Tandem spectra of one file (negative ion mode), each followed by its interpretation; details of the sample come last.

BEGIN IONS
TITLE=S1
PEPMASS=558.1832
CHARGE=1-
59.014 11 C2H3O2-
61.988 2
71.014 4
73.030 4 C3H5O2-
89.025 4
101.025 4 C4H5O3-
116.929 3
121.030 100 C7H5O2-
163.061 5 C6H11O5-
205.071 2
END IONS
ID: Composition C24H32NO14-; not identified further. Estimated probability 0.99. CE 27.5.

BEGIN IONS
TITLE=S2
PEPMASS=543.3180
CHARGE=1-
59.014 100 C2H3O2-
61.988 2
71.014 5 C3H3O2-
73.030 1 C3H5O2-
85.030 2 C4H5O2-
101.024 3 C4H5O3-
113.025 2 C5H5O3-
161.046 4 C6H9O5-
483.297 12 C26H43O8-
543.317 1 C28H47O10- precursor
END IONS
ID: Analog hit: Darutoside | CC1(C(O)CO)C=C2CCC3C(C)(C)C(OC4OC(CO)C(O)C(O)C4O)CCC3(C)C2CC1 | [M+HCOO]- | delta +14.0157 | +CH2. Likely C27H46O8, observed as [M+HCOO]-. Suggests one more CH2 (methylated form or homolog). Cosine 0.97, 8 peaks. CE 27.5.

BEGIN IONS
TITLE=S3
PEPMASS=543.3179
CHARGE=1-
59.014 100 C2H3O2-
61.988 8
71.014 31 C3H3O2-
73.029 11 C3H5O2-
83.014 4 C4H3O2-
85.030 15 C4H5O2-
101.024 24 C4H5O3-
113.025 15 C5H5O3-
161.046 31 C6H9O5-
483.297 73 C26H43O8-
END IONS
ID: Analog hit: a known compound | C=C1C(OC2OC(CO)C(O)C(O)C2O)CC2C(C)(C)C(O)CCC2(C)C1CCC(C)=CCO | [M+HCOO]- | delta +14.0157 | +CH2. That gives C27H46O8 ([M+HCOO]-). Likely change: one more CH2 (methylated form or homolog). The formula is firmer than the structure. CE 27.5.

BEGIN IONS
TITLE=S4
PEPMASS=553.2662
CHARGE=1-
59.014 53 C2H3O2-
61.988 13
71.014 19 C3H3O2-
73.030 15 C3H5O2-
89.025 11 C3H5O3-
101.024 18 C4H5O3-
192.006 8
331.192 10 C20H27O4-
493.245 14 C26H37O9-
553.265 100 C28H41O11- precursor
END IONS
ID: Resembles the [M+CH3COO]- spectrum of a known compound (CC(O)C=CC1C(C)C(OC2OC(CO)C(O)C(O)C2O)C(O)CC1(C)C, m/z 449.2392); the precursor differs by +C7H4O. Likely C26H38O9, observed as [M+CH3COO]-. The formula is firmer than the structure. CE 27.5.

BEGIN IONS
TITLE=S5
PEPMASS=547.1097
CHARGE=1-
59.014 3
151.004 4
243.030 12 C13H7O5-
255.030 26
271.025 62
299.021 6
300.028 100 C15H8O7-•
301.035 12 C15H9O7-
487.088 4
547.110 24 C25H23O14- precursor
END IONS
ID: C25H23O14-; most likely C25H24O14 as [M-H]-. No structure assigned. Class: Flavonoids. Estimated probability 1.00. CE 27.5.

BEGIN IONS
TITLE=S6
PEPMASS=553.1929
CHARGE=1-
59.014 58 C2H3O2-
61.988 32
71.014 59 C3H3O2-
73.030 27 C3H5O2-
85.030 29 C4H5O2-
101.025 49 C4H5O3-
113.025 23 C5H5O3-
161.046 22 C6H9O5-
361.129 32 C19H21O7-
493.172 100 C24H29O11-
END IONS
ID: Level 4: C26H33O13-. CE 27.5.

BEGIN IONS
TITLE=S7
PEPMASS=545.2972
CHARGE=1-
59.014 10 C2H3O2-
71.014 6 C3H3O2-
89.025 5 C3H5O3-
101.025 6 C4H5O3-
247.207 4 C17H27O-
253.093 18 C9H17O8-
291.197 34 C18H27O3-
309.207 100 C18H29O4-
310.211 4
545.298 11 C27H45O11- precursor
END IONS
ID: C27H45O11-; most likely C27H46O11 as [M-H]-. No structure assigned. Estimated probability 0.95. CE 27.5.

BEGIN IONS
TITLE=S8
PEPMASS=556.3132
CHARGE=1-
59.014 5 C2H3O2-
71.014 2
73.029 1
89.025 3
101.025 3
113.025 1
235.083 2
253.093 14 C9H17O8-
277.217 100 C18H29O2-
278.221 4
END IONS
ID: Level 4: C28H46NO10-. CE 27.5.

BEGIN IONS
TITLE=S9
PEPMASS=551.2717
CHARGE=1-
59.014 55 C2H3O2-
71.014 51 C3H3O2-
73.030 15 C3H5O2-
85.030 21 C4H5O2-
89.025 25 C3H5O3-
101.025 36 C4H5O3-
113.025 17 C5H5O3-
119.035 10 C4H7O4-
389.218 19 C19H33O8-
551.273 100 C25H43O13- precursor
END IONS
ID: C25H43O13-; most likely C25H44O13 as [M-H]-. No structure assigned. Estimated probability 0.95. CE 27.5.

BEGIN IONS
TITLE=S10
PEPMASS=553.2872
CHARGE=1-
57.035 15 C3H5O-
59.014 86 C2H3O2-
71.014 40 C3H3O2-
85.030 17 C4H5O2-
89.025 30 C3H5O3-
101.025 36 C4H5O3-
103.040 38
113.025 16 C5H5O3-
391.234 18 C19H35O8-
553.286 100 C25H45O13- precursor
END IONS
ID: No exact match. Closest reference: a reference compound, CCCCCCCCCCCCOC1OC(CO)C(OC2OC(CO)C(O)C(O)C2O)C(O)C1O ([M-H]- 509.2967), shifted by +43.9898 (+CO2). Likely C25H46O13, observed as [M-H]-. The link is tentative. CE 27.5.

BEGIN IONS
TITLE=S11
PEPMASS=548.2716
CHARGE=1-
59.014 37 C2H3O2-
71.014 43 C3H3O2-
73.030 18 C3H5O2-
85.030 12 C4H5O2-
89.024 33 C3H5O3-
101.025 36 C4H5O3-
113.024 12 C5H5O3-
149.046 19 C5H9O5-
373.223 17 C19H33O7-
505.266 100 C24H41O11-
END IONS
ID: Ion formula probably C25H42NO12-. Estimated probability 0.78. CE 27.5.

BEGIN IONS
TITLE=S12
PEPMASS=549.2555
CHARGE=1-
59.014 100 C2H3O2-
71.014 56 C3H3O2-
85.030 13 C4H5O2-
89.025 61 C3H5O3-
101.025 36 C4H5O3-
113.025 22 C5H5O3-
119.035 30 C4H7O4-
161.046 10 C6H9O5-
179.056 13 C6H11O6-
549.251 35 C25H41O13- precursor
END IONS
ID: C25H41O13-; most likely C25H42O13 as [M-H]-. No structure assigned. Estimated probability 0.97. CE 27.5.

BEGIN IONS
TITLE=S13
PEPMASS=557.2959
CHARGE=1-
59.014 23 C2H3O2-
71.014 5 C3H3O2-
101.025 6 C4H5O3-
119.035 6 C4H7O4-
145.030 5 C9H5O2-
271.207 5 C19H27O-
317.212 14 C20H29O3-
335.223 100 C20H31O4-
336.226 5
377.233 5 C22H33O5-
END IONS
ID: Composition C28H45O11-; not identified further. Estimated probability 0.96. CE 27.5.

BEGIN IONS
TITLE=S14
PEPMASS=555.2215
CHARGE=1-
59.014 33 C2H3O2-
71.014 23 C3H3O2-
82.954 18 ClO3-
89.025 17 C3H5O3-
99.009 6 C4H3O3-
101.025 16 C4H5O3-
113.025 7 C5H5O3-
387.203 10 C19H31O8-
519.245 100 C24H39O12-
555.221 71 C24H40ClO12- precursor
END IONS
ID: C24H40ClO12-; most likely C24H40O12 as [M+Cl]-. No structure assigned. Estimated probability 0.97. CE 27.5.

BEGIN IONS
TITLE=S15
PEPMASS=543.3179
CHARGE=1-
59.014 100 C2H3O2-
71.014 29 C3H3O2-
85.030 5 C4H5O2-
89.025 35 C3H5O3-
101.025 20 C4H5O3-
113.025 14 C5H5O3-
119.035 16 C4H7O4-
161.046 13 C6H9O5-
179.056 23 C6H11O6-
483.297 46 C26H43O8-
END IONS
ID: Composition C28H47O10-; not identified further. Estimated probability 1.00. CE 27.5.

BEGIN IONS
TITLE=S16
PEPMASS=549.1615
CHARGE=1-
59.014 50 C2H3O2-
71.014 31 C3H3O2-
87.009 14 C3H3O3-
89.025 34 C3H5O3-
101.024 17 C4H5O3-
134.037 38 C8H6O2-•
193.051 21 C10H9O4-
241.051 20 C14H9O4-
271.098 36 C16H15O4-
549.163 100 C26H29O13- precursor
END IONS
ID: C26H29O13-; most likely C26H30O13 as [M-H]-. No structure assigned. Estimated probability 0.98. CE 27.5.
Structure candidates for C26H30O13 [M-H]-, most likely first: O=C(C=Cc1ccc(O)cc1)COC1C=C(CO)C2C(OC3OC(CO)C(O)C(O)C3O)OC=C(C(=O)O)C12 13%; COc1cc(C2C(C(=O)O)C(C(=O)O)C2c2ccc(OC3OC(CO)C(O)C(O)C3O)c(OC)c2)ccc1O (in silico) 5%; other 82%

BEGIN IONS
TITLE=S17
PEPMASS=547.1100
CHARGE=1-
151.004 4
227.035 3
243.030 10 C13H7O5-
255.030 23
271.025 54
299.020 5
300.028 100 C15H8O7-•
301.034 10 C15H9O7-
505.100 6 C23H21O13-
547.110 22 C25H23O14- precursor
END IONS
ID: C25H23O14-; most likely C25H24O14 as [M-H]-. No structure assigned. Estimated probability 1.00. CE 27.5.

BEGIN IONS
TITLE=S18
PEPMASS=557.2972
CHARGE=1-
69.035 9 C4H5O-
163.113 10 C11H15O-
179.108 27 C11H15O2-
197.118 86 C11H17O3-
209.118 69 C12H17O3-
241.108 11 C12H17O5-
289.181 11 C18H25O3-
315.145 14 C15H23O7-
321.208 21 C19H29O4-
525.271 100 C27H41O10-
END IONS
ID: C28H45O11-; most likely C28H46O11 as [M-H]-. No structure assigned. Estimated probability 0.93. CE 27.5.

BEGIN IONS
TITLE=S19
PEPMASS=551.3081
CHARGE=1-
57.035 7 C3H5O-
59.014 59 C2H3O2-
71.014 16 C3H3O2-
73.029 4 C3H5O2-
85.030 7 C4H5O2-
89.024 11 C3H5O3-
99.045 6 C5H7O2-
101.025 12 C4H5O3-
113.025 7 C5H5O3-
551.308 100 C26H47O12- precursor
END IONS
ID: C26H47O12-; most likely C26H48O12 as [M-H]-. No structure assigned. Estimated probability 0.96. CE 27.5.

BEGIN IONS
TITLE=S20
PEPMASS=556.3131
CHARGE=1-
59.014 4
71.014 4 C3H3O2-
89.024 2
101.025 2
113.024 1
161.045 1
235.083 1
253.093 17 C9H17O8-
277.218 100 C18H29O2-
278.220 3
END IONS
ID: Precursor ion composition C28H46NO10-; no structure assigned. CE 27.5.

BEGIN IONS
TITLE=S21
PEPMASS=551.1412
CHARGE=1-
59.014 2
85.030 2
108.022 54 C6H4O2-•
109.030 10 C6H5O2-
121.030 24 C7H5O2-
152.012 100 C7H4O4-•
153.018 3
163.041 4
429.104 38 C18H21O12-
551.141 77 C25H27O14- precursor
END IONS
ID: Composition C25H27O14-; not identified further. Estimated probability 1.00. CE 27.5.

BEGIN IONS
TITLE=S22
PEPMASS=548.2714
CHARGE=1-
59.014 45 C2H3O2-
71.014 34 C3H3O2-
85.030 10 C4H5O2-
89.025 35 C3H5O3-
101.024 32 C4H5O3-
113.025 11 C5H5O3-
131.035 16 C5H7O4-
149.046 26 C5H9O5-
373.224 22 C19H33O7-
505.266 100 C24H41O11-
END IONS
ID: Ion formula probably C25H42NO12-. Estimated probability 0.78. CE 27.5.

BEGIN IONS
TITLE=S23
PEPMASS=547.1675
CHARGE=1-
59.014 56 C2H3O2-
61.988 74
111.009 7 C5H3O3-
134.038 9
149.061 7 C9H9O2-
176.048 65 C10H8O3-•
191.071 75 C11H11O3-
235.061 59 C12H11O5-
325.093 100 C15H17O8-
397.113 7 C18H21O10-
END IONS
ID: Composition C23H31O15-; not identified further. Estimated probability 0.97. CE 27.5.

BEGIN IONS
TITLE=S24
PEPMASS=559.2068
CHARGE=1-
59.014 19 C2H3O2-
71.014 17 C3H3O2-
79.957 8
80.965 48 HO3S-
89.025 10 C3H5O3-
94.981 11 CH3O3S-
101.025 8 C4H5O3-
164.986 12 C4H5O5S-
225.008 15 C6H9O7S-
559.206 100 C22H39O14S- precursor
END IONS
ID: C22H39O14S-; most likely C22H40O14S as [M-H]-. No structure assigned. Estimated probability 0.92. CE 27.5.

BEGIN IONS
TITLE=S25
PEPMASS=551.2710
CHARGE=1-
59.014 100 C2H3O2-
71.014 31 C3H3O2-
73.030 48 C3H5O2-
89.025 29 C3H5O3-
101.025 58 C4H5O3-
103.040 27 C4H7O3-
149.097 34 C10H13O-
163.061 74 C6H11O5-
167.108 58 C10H15O2-
205.072 32 C8H13O6-
END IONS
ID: C25H43O13-; most likely C24H42O11 as [M+HCOO]-. No structure assigned. Class: Fatty Acyls. Estimated probability 0.95. CE 27.5.

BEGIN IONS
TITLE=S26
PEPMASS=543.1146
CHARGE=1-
227.035 49 C13H7O4-
255.030 77
256.036 6
283.025 11
284.033 100 C15H8O6-•
285.039 11
381.062 10 C20H13O8-
441.082 5 C22H17O10-
483.093 3
543.115 27 C26H23O13- precursor
END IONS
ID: C26H23O13-; most likely C26H24O13 as [M-H]-. No structure assigned. Estimated probability 1.00. CE 27.5.

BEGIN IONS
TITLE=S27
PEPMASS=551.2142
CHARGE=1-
59.014 77 C2H3O2-
71.014 31 C3H3O2-
89.024 22 C3H5O3-
101.024 29 C4H5O3-
108.022 31 C6H4O2-•
152.012 66 C7H4O4-•
429.105 21 C18H21O12-
503.157 16 C25H27O11-
521.203 83 C26H33O11-
533.203 100 C27H33O11-
END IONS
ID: C27H35O12-; most likely C27H36O12 as [M-H]-. No structure assigned. Estimated probability 0.96. CE 27.5.
Structure candidates for C27H36O12 [M-H]-, most likely first: COc1cc(C2Oc3c(OC)cc(CCCOC4OC(CO)C(O)C(O)C4O)cc3C2CO)cc(OC)c1O 26%; other 74%

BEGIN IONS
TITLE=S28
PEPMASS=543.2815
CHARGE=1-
59.014 49 C2H3O2-
99.009 36 C4H3O3-
207.103 46 C12H15O3-
225.113 79 C12H17O4-
243.124 66 C12H19O5-
253.093 33 C9H17O8-
289.181 100 C18H25O3-
307.192 49 C18H27O4-
317.161 40 C15H25O7-
543.280 94 C27H43O11- precursor
END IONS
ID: Composition C27H43O11-; not identified further. Estimated probability 0.99. CE 27.5.

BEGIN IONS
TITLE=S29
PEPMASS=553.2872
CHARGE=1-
57.035 15 C3H5O-
59.014 86 C2H3O2-
71.014 40 C3H3O2-
85.030 17 C4H5O2-
89.025 30 C3H5O3-
101.025 36 C4H5O3-
103.040 38
113.025 16 C5H5O3-
391.234 18 C19H35O8-
553.286 100 C25H45O13- precursor
END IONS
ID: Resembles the [M-H]- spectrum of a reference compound (CCCCCCCCCCCCOC1OC(CO)C(OC2OC(CO)C(O)C(O)C2O)C(O)C1O, m/z 509.2967); the precursor differs by +CO2. Ion C25H45O13-, neutral C25H46O13. Treat the relationship as a lead only. CE 27.5.

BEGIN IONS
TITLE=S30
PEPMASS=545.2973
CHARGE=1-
59.014 14 C2H3O2-
71.014 8 C3H3O2-
89.025 7 C3H5O3-
101.025 8 C4H5O3-
165.129 7 C11H17O-
247.207 8 C17H27O-
253.093 28 C9H17O8-
291.197 86 C18H27O3-
309.207 100 C18H29O4-
310.211 4
END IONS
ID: Composition C27H45O11-; not identified further. Estimated probability 0.96. CE 27.5.

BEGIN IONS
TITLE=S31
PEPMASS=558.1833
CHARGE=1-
59.014 8 C2H3O2-
61.988 2
71.014 2
73.029 3
89.025 2
101.024 4
103.040 2
116.929 2
121.030 100 C7H5O2-
163.061 4
END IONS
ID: Composition C24H32NO14-; not identified further. Estimated probability 0.99. CE 27.5.

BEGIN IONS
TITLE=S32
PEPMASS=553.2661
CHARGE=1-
59.014 53 C2H3O2-
71.014 19 C3H3O2-
73.030 15 C3H5O2-
89.025 10 C3H5O3-
101.024 17 C4H5O3-
113.025 8 C5H5O3-
331.191 13 C20H27O4-
493.245 17 C26H37O9-
511.255 7
553.265 100 C28H41O11- precursor
END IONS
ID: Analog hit: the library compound | CC(O)C=CC1C(C)C(OC2OC(CO)C(O)C(O)C2O)C(O)CC1(C)C | [M+CH3COO]- | delta +104.0262 | +C7H4O. So [M+CH3COO]- of C26H38O9. The link is tentative. CE 27.5.

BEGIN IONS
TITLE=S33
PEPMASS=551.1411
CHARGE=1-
59.014 9 C2H3O2-
71.014 10 C3H3O2-
101.025 10 C4H5O3-
108.022 53 C6H4O2-•
109.030 15 C6H5O2-
121.030 24 C7H5O2-
152.012 100 C7H4O4-•
429.104 41 C18H21O12-
505.266 38
551.141 99 C25H27O14- precursor
END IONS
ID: Composition C25H27O14-; not identified further. Estimated probability 1.00. CE 27.5.

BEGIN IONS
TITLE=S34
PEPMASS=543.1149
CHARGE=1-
59.014 3
227.035 40 C13H7O4-
255.030 73
256.036 5
283.025 5
284.033 100 C15H8O6-•
285.040 14 C15H9O6-
307.192 3
441.082 3
543.115 34 C26H23O13- precursor
END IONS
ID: C26H23O13-; most likely C26H24O13 as [M-H]-. No structure assigned. Estimated probability 1.00. CE 27.5.

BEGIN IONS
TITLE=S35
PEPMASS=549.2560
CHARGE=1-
59.014 56 C2H3O2-
71.014 22 C3H3O2-
73.030 9 C3H5O2-
85.030 11 C4H5O2-
89.025 12 C3H5O3-
101.025 18 C4H5O3-
113.025 8 C5H5O3-
463.255 13 C22H39O10-
505.266 100 C24H41O11-
506.270 6
END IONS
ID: C25H41O13-; most likely C25H42O13 as [M-H]-. No structure assigned. Estimated probability 0.96. CE 27.5.

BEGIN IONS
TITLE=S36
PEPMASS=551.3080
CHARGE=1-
57.035 8 C3H5O-
59.014 67 C2H3O2-
71.014 17 C3H3O2-
73.030 5 C3H5O2-
85.030 7 C4H5O2-
89.025 15 C3H5O3-
101.025 15 C4H5O3-
113.025 8 C5H5O3-
119.035 5 C4H7O4-
551.308 100 C26H47O12- precursor
END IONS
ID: C26H47O12-; most likely C26H48O12 as [M-H]-. No structure assigned. Class: Fatty Acyls. Estimated probability 0.96. CE 27.5.

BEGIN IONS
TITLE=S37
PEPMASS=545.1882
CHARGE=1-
57.035 20 C3H5O-
59.014 21 C2H3O2-
71.014 23 C3H3O2-
85.030 13 C4H5O2-
101.024 16 C4H5O3-
107.050 100 C7H7O-
161.046 17 C6H9O5-
353.067 11
401.145 60 C18H25O10-
443.156 25 C20H27O11-
END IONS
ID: C24H33O14-; most likely C24H34O14 as [M-H]-. No structure assigned. Estimated probability 0.93. CE 27.5.

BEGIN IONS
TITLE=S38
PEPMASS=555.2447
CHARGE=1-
59.014 23 C2H3O2-
61.988 12
67.019 7 C4H3O-
85.030 92 C4H5O2-
111.009 100 C5H3O3-
123.045 8 C7H7O2-
129.020 47 C5H5O4-
277.144 11 C16H21O4-
357.207 8 C22H29O4-
511.256 17 C26H39O10-
END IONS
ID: Composition C27H39O12-; not identified further. Estimated probability 0.93. CE 27.5.

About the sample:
Species named by the depositors: Aconitum carmichaelii
Instrument: Q Exactive
Project: Reference metabolome of Aconitum carmichaelii, several tissues, redundant spectra removed
